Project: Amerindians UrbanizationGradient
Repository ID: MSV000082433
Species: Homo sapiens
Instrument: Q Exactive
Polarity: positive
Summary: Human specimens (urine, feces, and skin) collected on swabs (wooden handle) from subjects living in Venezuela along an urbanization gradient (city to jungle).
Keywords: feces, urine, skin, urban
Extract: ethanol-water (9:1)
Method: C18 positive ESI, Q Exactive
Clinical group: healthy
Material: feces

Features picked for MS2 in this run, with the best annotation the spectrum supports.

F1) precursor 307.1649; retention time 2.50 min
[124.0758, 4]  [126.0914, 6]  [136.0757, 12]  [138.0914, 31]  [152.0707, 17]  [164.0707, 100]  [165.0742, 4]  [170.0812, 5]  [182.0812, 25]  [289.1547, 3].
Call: The ion is C16H23N2O4+. Estimated probability 0.99.
Peak formulas, by exact mass: 124.0758: C7H10NO+ | 126.0914: C7H12NO+ | 136.0757: C8H10NO+ | 138.0914: C8H12NO+ | 152.0707: C8H10NO2+ | 164.0707: C9H10NO2+ | 170.0812: C8H12NO3+ | 182.0812: C9H12NO3+

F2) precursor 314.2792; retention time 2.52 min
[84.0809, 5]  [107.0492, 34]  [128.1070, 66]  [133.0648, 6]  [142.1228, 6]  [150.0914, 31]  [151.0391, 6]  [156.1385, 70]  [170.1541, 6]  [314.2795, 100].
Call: Best ion formula, uncertain: C17H36N3O2+. Estimated probability 0.53.
Peak formulas, by exact mass: 84.0809: C5H10N+ | 107.0492: C7H7O+ | 128.1070: C7H14NO+ | 133.0648: C9H9O+ | 142.1228: C8H16NO+ | 150.0914: C9H12NO+ | 156.1385: C9H18NO+ | 170.1541: C10H20NO+ | 314.2795: precursor

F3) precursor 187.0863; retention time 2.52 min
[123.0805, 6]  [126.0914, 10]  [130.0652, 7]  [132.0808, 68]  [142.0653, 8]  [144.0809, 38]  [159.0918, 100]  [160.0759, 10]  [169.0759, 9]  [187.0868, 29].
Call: The ion is C11H11N2O+. Likely class: Indoles and derivatives. Possibly formed in the source. Estimated probability 1.00.
Peak formulas, by exact mass: 130.0652: C9H8N+ | 132.0808: C9H10N+ | 142.0653: C10H8N+ | 144.0809: C10H10N+ | 159.0918: C10H11N2+ | 160.0759: C10H10NO+ | 169.0759: C11H9N2+ | 187.0868: precursor

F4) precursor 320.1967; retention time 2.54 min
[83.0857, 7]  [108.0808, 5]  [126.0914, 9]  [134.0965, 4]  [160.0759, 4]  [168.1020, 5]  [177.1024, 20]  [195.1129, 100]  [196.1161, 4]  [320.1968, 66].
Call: Level 4: C17H26N3O3+.
Peak formulas, by exact mass: 83.0857: C6H11+ | 108.0808: C7H10N+ | 126.0914: C7H12NO+ | 160.0759: C10H10NO+ | 168.1020: C9H14NO2+ | 177.1024: C10H13N2O+ | 195.1129: C10H15N2O2+ | 320.1968: precursor

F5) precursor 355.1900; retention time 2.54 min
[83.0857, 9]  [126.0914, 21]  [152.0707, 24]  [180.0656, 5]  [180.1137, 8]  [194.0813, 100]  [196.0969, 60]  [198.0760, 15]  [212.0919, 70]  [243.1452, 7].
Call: Unassigned.

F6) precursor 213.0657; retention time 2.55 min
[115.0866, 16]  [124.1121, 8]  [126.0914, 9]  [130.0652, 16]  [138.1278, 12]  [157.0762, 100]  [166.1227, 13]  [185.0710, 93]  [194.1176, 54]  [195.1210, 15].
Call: C12H9N2O2+; most likely C12H8N2O2 as [M+H]+. No structure assigned. Estimated probability 0.93.
Structure candidates for C12H8N2O2 [M+H]+, most likely first: 2-Amino-3H-phenoxazin-3-one, Nc1cc2nc3ccccc3oc-2cc1=O, p=0.22 | 6-aminophenoxazin-3-one, Nc1cccc2nc3ccc(=O)cc-3oc12, p=0.03 | O=c1ccc2nc3cccc(O)c3[nH]c-2c1 (in silico), p=0.03 | other, p=0.72
Peak formulas, by exact mass: 130.0652: C9H8N+ | 157.0762: C10H9N2+ | 185.0710: C11H9N2O+

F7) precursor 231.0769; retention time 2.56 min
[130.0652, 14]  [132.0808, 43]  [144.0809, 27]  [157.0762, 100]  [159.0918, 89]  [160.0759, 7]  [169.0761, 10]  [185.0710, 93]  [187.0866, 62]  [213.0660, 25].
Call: The ion is C12H11N2O3+. Estimated probability 0.93.
Peak formulas, by exact mass: 130.0652: C9H8N+ | 132.0808: C9H10N+ | 144.0809: C10H10N+ | 157.0762: C10H9N2+ | 159.0918: C10H11N2+ | 160.0759: C10H10NO+ | 169.0761: C11H9N2+ | 185.0710: C11H9N2O+ | 187.0866: C11H11N2O+ | 213.0660: C12H9N2O2+

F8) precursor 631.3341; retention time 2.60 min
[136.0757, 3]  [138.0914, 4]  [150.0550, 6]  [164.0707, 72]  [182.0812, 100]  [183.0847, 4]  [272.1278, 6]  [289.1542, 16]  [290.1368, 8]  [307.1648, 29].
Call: Unknown.

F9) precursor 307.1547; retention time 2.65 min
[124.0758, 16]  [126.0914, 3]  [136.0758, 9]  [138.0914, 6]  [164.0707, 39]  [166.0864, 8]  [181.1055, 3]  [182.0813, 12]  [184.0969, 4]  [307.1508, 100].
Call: No annotation.

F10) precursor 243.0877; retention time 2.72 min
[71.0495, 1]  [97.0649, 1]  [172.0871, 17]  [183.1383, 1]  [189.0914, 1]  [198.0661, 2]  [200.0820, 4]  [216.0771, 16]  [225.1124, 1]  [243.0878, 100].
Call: C12H10N4O2, [M+H]+: lumichrome or an isomer (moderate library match). Cc1cc2nc3nc(O)nc(O)c3nc2cc1C. (Organoheterocyclic compounds / Pteridines and derivatives).
Peak formulas, by exact mass: 172.0871: C10H10N3+ | 198.0661: C11H8N3O+ | 200.0820: C11H10N3O+ | 216.0771: C11H10N3O2+ | 243.0878: precursor

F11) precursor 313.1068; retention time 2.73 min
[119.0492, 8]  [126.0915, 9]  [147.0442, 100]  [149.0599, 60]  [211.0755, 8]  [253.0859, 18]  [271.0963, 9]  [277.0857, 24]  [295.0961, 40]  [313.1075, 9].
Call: The ion is C18H17O5+. Estimated probability 1.00.
Peak formulas, by exact mass: 119.0492: C8H7O+ | 147.0442: C9H7O2+ | 149.0599: C9H9O2+ | 211.0755: C14H11O2+ | 253.0859: C16H13O3+ | 271.0963: C16H15O4+ | 277.0857: C18H13O3+ | 295.0961: C18H15O4+ | 313.1075: precursor

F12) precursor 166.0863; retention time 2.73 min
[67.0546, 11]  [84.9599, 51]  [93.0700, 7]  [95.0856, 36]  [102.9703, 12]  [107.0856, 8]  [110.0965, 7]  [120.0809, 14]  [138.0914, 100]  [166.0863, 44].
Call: The ion is C9H12NO2+. Estimated probability 0.99.
Peak formulas, by exact mass: 67.0546: C5H7+ | 93.0700: C7H9+ | 95.0856: C7H11+ | 107.0856: C8H11+ | 110.0965: C7H12N+ | 120.0809: C8H10N+ | 138.0914: C8H12NO+ | 166.0863: precursor

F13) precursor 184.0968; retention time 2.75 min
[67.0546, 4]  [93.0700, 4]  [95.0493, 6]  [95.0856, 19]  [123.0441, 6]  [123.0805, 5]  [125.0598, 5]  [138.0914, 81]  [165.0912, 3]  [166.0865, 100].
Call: The ion is C9H14NO3+. Estimated probability 1.00.
Peak formulas, by exact mass: 95.0493: C6H7O+ | 95.0856: C7H11+ | 123.0441: C7H7O2+ | 123.0805: C8H11O+ | 125.0598: C7H9O2+ | 138.0914: C8H12NO+ | 166.0865: C9H12NO2+

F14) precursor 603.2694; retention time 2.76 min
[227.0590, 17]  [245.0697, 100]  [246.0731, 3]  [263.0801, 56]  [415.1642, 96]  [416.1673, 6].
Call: No annotation.

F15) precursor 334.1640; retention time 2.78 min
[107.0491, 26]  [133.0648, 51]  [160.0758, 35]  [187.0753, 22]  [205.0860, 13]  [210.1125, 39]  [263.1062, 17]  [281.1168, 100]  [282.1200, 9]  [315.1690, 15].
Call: The ion is C18H24NO5+. Estimated probability 0.99.
Peak formulas, by exact mass: 107.0491: C7H7O+ | 133.0648: C9H9O+ | 160.0758: C10H10NO+ | 187.0753: C12H11O2+ | 205.0860: C12H13O3+ | 210.1125: C11H16NO3+ | 263.1062: C18H15O2+ | 281.1168: C18H17O3+

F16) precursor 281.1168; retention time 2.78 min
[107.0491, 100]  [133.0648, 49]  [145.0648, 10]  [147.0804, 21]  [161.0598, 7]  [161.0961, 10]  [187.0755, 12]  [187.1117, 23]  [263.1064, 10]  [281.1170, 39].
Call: The ion is C18H17O3+. Estimated probability 1.00.
Peak formulas, by exact mass: 107.0491: C7H7O+ | 133.0648: C9H9O+ | 145.0648: C10H9O+ | 147.0804: C10H11O+ | 161.0598: C10H9O2+ | 161.0961: C11H13O+ | 187.0755: C12H11O2+ | 263.1064: C18H15O2+ | 281.1170: precursor

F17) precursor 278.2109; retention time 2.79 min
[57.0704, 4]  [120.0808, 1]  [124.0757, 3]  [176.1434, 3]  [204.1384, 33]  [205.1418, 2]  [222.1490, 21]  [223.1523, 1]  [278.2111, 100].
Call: C17H28NO2+; most likely C17H27NO2 as [M+H]+. No structure assigned. Estimated probability 0.92.
Peak formulas, by exact mass: 57.0704: C4H9+ | 124.0757: C7H10NO+ | 176.1434: C12H18N+ | 204.1384: C13H18NO+ | 222.1490: C13H20NO2+ | 278.2111: precursor

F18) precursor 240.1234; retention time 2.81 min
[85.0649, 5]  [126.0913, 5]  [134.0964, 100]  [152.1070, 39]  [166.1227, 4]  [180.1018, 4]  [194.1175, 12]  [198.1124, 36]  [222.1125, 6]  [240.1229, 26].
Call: C12H18NO4+; most likely C12H17NO4 as [M+H]+. No structure assigned. Estimated probability 0.85.
Peak formulas, by exact mass: 85.0649: C5H9O+ | 126.0913: C7H12NO+ | 134.0964: C9H12N+ | 152.1070: C9H14NO+ | 194.1175: C11H16NO2+ | 198.1124: C10H16NO3+ | 222.1125: C12H16NO3+ | 240.1229: precursor

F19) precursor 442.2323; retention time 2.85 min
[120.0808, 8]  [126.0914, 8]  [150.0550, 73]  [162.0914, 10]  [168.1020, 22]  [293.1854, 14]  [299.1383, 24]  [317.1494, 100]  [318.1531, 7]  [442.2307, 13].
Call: The ion is C24H32N3O5+. Estimated probability 0.92.
Peak formulas, by exact mass: 120.0808: C8H10N+ | 126.0914: C7H12NO+ | 150.0550: C8H8NO2+ | 162.0914: C10H12NO+ | 168.1020: C9H14NO2+ | 293.1854: C16H25N2O3+ | 299.1383: C17H19N2O3+ | 317.1494: C17H21N2O4+ | 442.2307: precursor

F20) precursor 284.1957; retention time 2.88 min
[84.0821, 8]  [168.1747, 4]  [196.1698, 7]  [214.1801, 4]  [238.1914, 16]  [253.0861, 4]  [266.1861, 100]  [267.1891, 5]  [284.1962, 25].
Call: The ion is C14H26N3O3+. Estimated probability 0.97.
Peak formulas, by exact mass: 84.0821: C5H10N+ | 196.1698: C12H22NO+ | 238.1914: C13H24N3O+ | 266.1861: C14H24N3O2+ | 284.1962: precursor

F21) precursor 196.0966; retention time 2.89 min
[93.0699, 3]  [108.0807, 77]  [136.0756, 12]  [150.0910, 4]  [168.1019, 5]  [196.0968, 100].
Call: The ion is C10H14NO3+. Estimated probability 1.00.
Peak formulas, by exact mass: 108.0807: C7H10N+ | 136.0756: C8H10NO+ | 150.0910: C9H12NO+ | 168.1019: C9H14NO2+ | 196.0968: precursor

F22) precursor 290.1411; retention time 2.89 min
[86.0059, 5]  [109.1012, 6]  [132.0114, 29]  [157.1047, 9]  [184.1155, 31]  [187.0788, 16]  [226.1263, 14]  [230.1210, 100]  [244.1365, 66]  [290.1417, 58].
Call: C13H24NO4S+; most likely C13H23NO4S as [M+H]+. No structure assigned. Likely class: Carboxylic acids and derivatives. Estimated probability 0.70.
Peak formulas, by exact mass: 86.0059: C3H4NS+ | 109.1012: C8H13+ | 132.0114: C4H6NO2S+ | 157.1047: C9H17S+ | 184.1155: C10H18NS+ | 187.0788: C9H15O2S+ | 226.1263: C12H20NOS+ | 230.1210: C11H20NO2S+ | 244.1365: C12H22NO2S+ | 290.1417: precursor

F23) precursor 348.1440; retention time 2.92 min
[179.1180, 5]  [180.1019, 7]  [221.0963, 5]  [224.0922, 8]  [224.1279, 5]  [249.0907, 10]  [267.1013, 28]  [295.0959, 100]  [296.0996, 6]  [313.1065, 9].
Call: C18H22NO6+; most likely C18H18O6 as [M+NH4]+. No structure assigned. Estimated probability 0.94.
Structure candidates for C18H18O6 [M+NH4]+, most likely first: O=C(O)CCc1ccc(O)c(-c2cc(CCC(=O)O)ccc2O)c1, p=0.20 | 2,2-bis(3-hydroxyphenyl)hexanedioic acid, O=C(O)CCCC(C(=O)O)(c1cccc(O)c1)c1cccc(O)c1, p=0.05 | other, p=0.75
Peak formulas, by exact mass: 180.1019: C10H14NO2+ | 221.0963: C16H13O+ | 224.0922: C11H14NO4+ | 224.1279: C12H18NO3+ | 249.0907: C17H13O2+ | 267.1013: C17H15O3+ | 295.0959: C18H15O4+ | 313.1065: C18H17O5+

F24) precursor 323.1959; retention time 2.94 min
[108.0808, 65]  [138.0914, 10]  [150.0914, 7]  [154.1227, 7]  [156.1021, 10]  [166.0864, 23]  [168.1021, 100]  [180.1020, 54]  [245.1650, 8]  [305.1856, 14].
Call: Best ion formula, uncertain: C17H27N2O4+. Estimated probability 0.64.
Peak formulas, by exact mass: 108.0808: C7H10N+ | 138.0914: C8H12NO+ | 150.0914: C9H12NO+ | 154.1227: C9H16NO+ | 156.1021: C8H14NO2+ | 166.0864: C9H12NO2+ | 168.1021: C9H14NO2+ | 180.1020: C10H14NO2+ | 245.1650: C15H21N2O+ | 305.1856: C17H25N2O3+

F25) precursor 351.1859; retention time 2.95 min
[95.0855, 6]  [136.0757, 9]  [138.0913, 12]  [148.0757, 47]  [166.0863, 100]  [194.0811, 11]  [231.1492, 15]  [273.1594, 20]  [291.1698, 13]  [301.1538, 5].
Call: Unassigned.

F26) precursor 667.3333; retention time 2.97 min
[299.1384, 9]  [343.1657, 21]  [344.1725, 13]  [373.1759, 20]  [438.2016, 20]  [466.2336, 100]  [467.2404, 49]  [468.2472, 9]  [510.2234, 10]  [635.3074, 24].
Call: Not annotated.

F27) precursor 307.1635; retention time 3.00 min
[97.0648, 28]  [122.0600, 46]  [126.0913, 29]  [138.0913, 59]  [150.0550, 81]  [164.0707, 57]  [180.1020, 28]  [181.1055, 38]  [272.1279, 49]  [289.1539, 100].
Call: The ion is C16H23N2O4+. Estimated probability 0.98.
Peak formulas, by exact mass: 97.0648: C6H9O+ | 122.0600: C7H8NO+ | 126.0913: C7H12NO+ | 138.0913: C8H12NO+ | 150.0550: C8H8NO2+ | 164.0707: C9H10NO2+ | 180.1020: C10H14NO2+ | 272.1279: C16H18NO3+ | 289.1539: C16H21N2O3+

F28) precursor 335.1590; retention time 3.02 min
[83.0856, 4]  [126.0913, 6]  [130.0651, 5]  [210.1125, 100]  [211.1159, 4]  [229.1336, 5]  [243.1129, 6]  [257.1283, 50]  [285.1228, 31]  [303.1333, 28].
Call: C17H23N2O5+; most likely C17H22N2O5 as [M+H]+. No structure assigned. Estimated probability 0.95.
Peak formulas, by exact mass: 83.0856: C6H11+ | 126.0913: C7H12NO+ | 130.0651: C9H8N+ | 210.1125: C11H16NO3+ | 229.1336: C14H17N2O+ | 243.1129: C14H15N2O2+ | 257.1283: C15H17N2O2+ | 285.1228: C16H17N2O3+ | 303.1333: C16H19N2O4+

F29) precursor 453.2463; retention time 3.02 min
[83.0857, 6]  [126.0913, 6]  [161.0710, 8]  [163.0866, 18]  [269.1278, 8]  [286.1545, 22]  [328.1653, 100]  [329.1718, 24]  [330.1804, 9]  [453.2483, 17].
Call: The ion is C25H33N4O4+. Estimated probability 0.96.
Peak formulas, by exact mass: 83.0857: C6H11+ | 126.0913: C7H12NO+ | 161.0710: C9H9N2O+ | 163.0866: C9H11N2O+ | 269.1278: C16H17N2O2+ | 286.1545: C16H20N3O2+ | 328.1653: C18H22N3O3+ | 329.1718: C18H23N3O3+• | 330.1804: C18H24N3O3+ | 453.2483: precursor

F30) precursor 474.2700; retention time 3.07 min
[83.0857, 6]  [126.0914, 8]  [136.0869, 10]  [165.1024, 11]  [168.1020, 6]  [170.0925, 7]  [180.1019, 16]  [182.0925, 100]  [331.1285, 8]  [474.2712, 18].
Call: No confident match or formula.

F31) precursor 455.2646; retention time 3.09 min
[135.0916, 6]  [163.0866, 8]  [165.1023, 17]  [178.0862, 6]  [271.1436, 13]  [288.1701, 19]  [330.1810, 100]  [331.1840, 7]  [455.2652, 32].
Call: The ion is C25H35N4O4+. Estimated probability 0.91.
Peak formulas, by exact mass: 135.0916: C8H11N2+ | 163.0866: C9H11N2O+ | 165.1023: C9H13N2O+ | 178.0862: C10H12NO2+ | 271.1436: C16H19N2O2+ | 288.1701: C16H22N3O2+ | 330.1810: C18H24N3O3+ | 455.2652: precursor

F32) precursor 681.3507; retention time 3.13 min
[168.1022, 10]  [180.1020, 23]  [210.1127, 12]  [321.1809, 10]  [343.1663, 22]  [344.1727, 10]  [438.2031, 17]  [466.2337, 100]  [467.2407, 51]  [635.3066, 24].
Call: Unknown.

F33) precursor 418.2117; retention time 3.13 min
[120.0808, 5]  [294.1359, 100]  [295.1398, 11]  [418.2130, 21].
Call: Not annotated.

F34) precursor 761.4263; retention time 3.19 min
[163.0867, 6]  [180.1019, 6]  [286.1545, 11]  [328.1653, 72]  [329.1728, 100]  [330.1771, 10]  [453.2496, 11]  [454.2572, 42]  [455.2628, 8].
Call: No confident match or formula.

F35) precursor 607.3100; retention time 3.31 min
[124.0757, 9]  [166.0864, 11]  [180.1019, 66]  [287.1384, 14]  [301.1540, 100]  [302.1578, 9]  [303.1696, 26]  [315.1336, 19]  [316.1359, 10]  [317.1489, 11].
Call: C33H43N4O7+; most likely C33H42N4O7 as [M+H]+. No structure assigned. Likely class: Tetrapyrroles and derivatives. Estimated probability 0.96.
Peak formulas, by exact mass: 124.0757: C7H10NO+ | 166.0864: C9H12NO2+ | 180.1019: C10H14NO2+ | 287.1384: C16H19N2O3+ | 301.1540: C17H21N2O3+ | 303.1696: C17H23N2O3+ | 315.1336: C17H19N2O4+ | 316.1359: C12H20N4O6+• | 317.1489: C17H21N2O4+

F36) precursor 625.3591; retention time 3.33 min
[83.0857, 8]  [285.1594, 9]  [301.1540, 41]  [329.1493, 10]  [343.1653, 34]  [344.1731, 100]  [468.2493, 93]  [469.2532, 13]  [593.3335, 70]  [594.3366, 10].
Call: C34H49N4O7+; most likely C34H48N4O7 as [M+H]+. No structure assigned. Likely class: Tetrapyrroles and derivatives. Estimated probability 0.98.
Peak formulas, by exact mass: 83.0857: C6H11+ | 285.1594: C17H21N2O2+ | 301.1540: C17H21N2O3+ | 329.1493: C18H21N2O4+ | 343.1653: C19H23N2O4+ | 468.2493: C26H34N3O5+ | 593.3335: C33H45N4O6+

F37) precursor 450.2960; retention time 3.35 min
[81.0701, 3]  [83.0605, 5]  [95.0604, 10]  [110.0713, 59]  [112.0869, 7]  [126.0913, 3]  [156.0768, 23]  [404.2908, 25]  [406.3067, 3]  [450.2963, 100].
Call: C24H40N3O5+; most likely C24H39N3O5 as [M+H]+. No structure assigned. Likely class: Carboxylic acids and derivatives. Estimated probability 0.76.
Peak formulas, by exact mass: 81.0701: C6H9+ | 83.0605: C4H7N2+ | 95.0604: C5H7N2+ | 110.0713: C5H8N3+ | 112.0869: C5H10N3+ | 126.0913: C7H12NO+ | 156.0768: C6H10N3O2+ | 404.2908: C23H38N3O3+ | 406.3067: C23H40N3O3+ | 450.2963: precursor

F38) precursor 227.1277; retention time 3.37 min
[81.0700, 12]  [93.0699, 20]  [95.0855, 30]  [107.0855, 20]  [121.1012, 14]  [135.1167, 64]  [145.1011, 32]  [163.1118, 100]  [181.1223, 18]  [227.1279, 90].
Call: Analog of Dodecanedioic acid (O=C(O)CCCCCCCCCCC(=O)O); mass difference -4.0313, -H4. Ion C12H19O4+, neutral C12H18O4. The scaffold is a hypothesis.
Peak formulas, by exact mass: 81.0700: C6H9+ | 93.0699: C7H9+ | 95.0855: C7H11+ | 107.0855: C8H11+ | 145.1011: C11H13+ | 163.1118: C11H15O+ | 181.1223: C11H17O2+ | 227.1279: precursor
